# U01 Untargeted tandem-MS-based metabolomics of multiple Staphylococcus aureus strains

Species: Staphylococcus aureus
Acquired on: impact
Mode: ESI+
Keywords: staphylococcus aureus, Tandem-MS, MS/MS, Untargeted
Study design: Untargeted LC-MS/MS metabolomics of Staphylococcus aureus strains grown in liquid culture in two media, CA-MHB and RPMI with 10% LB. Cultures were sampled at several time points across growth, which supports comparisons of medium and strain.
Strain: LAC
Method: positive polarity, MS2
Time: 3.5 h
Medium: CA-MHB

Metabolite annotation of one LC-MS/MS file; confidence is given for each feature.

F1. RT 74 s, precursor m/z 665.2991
strong (>30%): 189.0867 217.0817 346.1232 415.1455 433.1564 [C16H25N4O10+] 622.0288
medium (5-30%): 171.0759 [C7H11N2O3+] 173.1274 [C8H17N2O2+] 199.0717 201.1227 [C9H17N2O3+] 218.0840 233.1481 284.1584 [C13H22N3O4+] 302.1704 310.1034 312.1536 [C14H22N3O5+] 328.1151 374.1199 [C14H20N3O9+] 397.1355 416.1471 434.1562 [C13H28N3O13+] 500.2340 518.2463 528.2281 529.2299 546.2388 [C22H36N5O11+ (C4H9NO3 lost)] 623.0284 665.3010 [precursor]
What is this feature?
C26H45N6O14+; most likely C26H44N6O14 as [M+H]+. No structure assigned. Class: Polypeptides. Confidence 0.94.

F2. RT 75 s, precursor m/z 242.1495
strong (>30%): 84.0422 86.0942 110.0689 141.1020 [C7H13N2O+ (C4H7NO2 lost)] 197.1282 [C10H17N2O2+ (CH3NO lost)]
medium (5-30%): 85.0282 [C4H5O2+ (C7H15N3O lost)] 95.0631 96.0812 [C6H10N+ (C5H10N2O3 lost)] 97.0694 98.0702 [C4H8N3+ (C7H12O3 lost)] 99.0203 102.0565 111.0756 113.0355 113.0719 113.1063 [C6H13N2+ (C5H7NO3 lost)] 127.0976 133.0361 141.0644 [C6H9N2O2+ (C5H11NO lost)] 144.0592 152.1065 [C9H14NO+ (C2H6N2O2 lost)] 153.0664 155.0792 [C7H11N2O2+ (C4H9NO lost)] 156.0784 169.1335 [C9H17N2O+ (C2H3NO2 lost)] 185.0799 198.1352 225.1233 [C11H17N2O3+ (NH3 lost)]
Identity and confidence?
C11H20N3O3+; most likely C11H19N3O3 as [M+H]+. No structure assigned. Class: Carboxylic acids and derivatives. Confidence 0.92.
Structure candidates for C11H19N3O3 [M+H]+, most likely first: CC(C)CC1NC(=O)C(CCC(N)=O)NC1=O (51%) | 3-(5-butan-2-yl-3,6-dioxopiperazin-2-yl)propanamide, CCC(C)C1NC(=O)C(CCC(N)=O)NC1=O (in silico) (4%) | none of these (45%)

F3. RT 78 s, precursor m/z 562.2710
strong (>30%): 182.0452 183.1496 211.1441 [C11H19N2O2+] 214.1177 [C9H16N3O3+] 215.1016 [C9H15N2O4+] 217.0824 219.1344 244.0947 [C14H14NO3+] 245.0769 [C9H13N2O6+] 263.0696 300.1915 316.1499 [C13H22N3O6+] 343.1629 344.1483 562.2721 [precursor]
medium (5-30%): 102.0519 197.0920 [C9H13N2O3+] 197.1286 [C10H17N2O2+] 201.1237 [C9H17N2O3+] 203.1395 [C9H19N2O3+] 215.1341 227.0666 298.1410 [C18H20NO3+] 301.1949 312.1565 326.1349 [C14H20N3O6+] 357.1807 [C20H25N2O4+] 358.1632 [C20H24NO5+]
Annotation?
C23H40N5O11+; most likely C23H39N5O11 as [M+H]+. No structure assigned. Confidence 0.95.
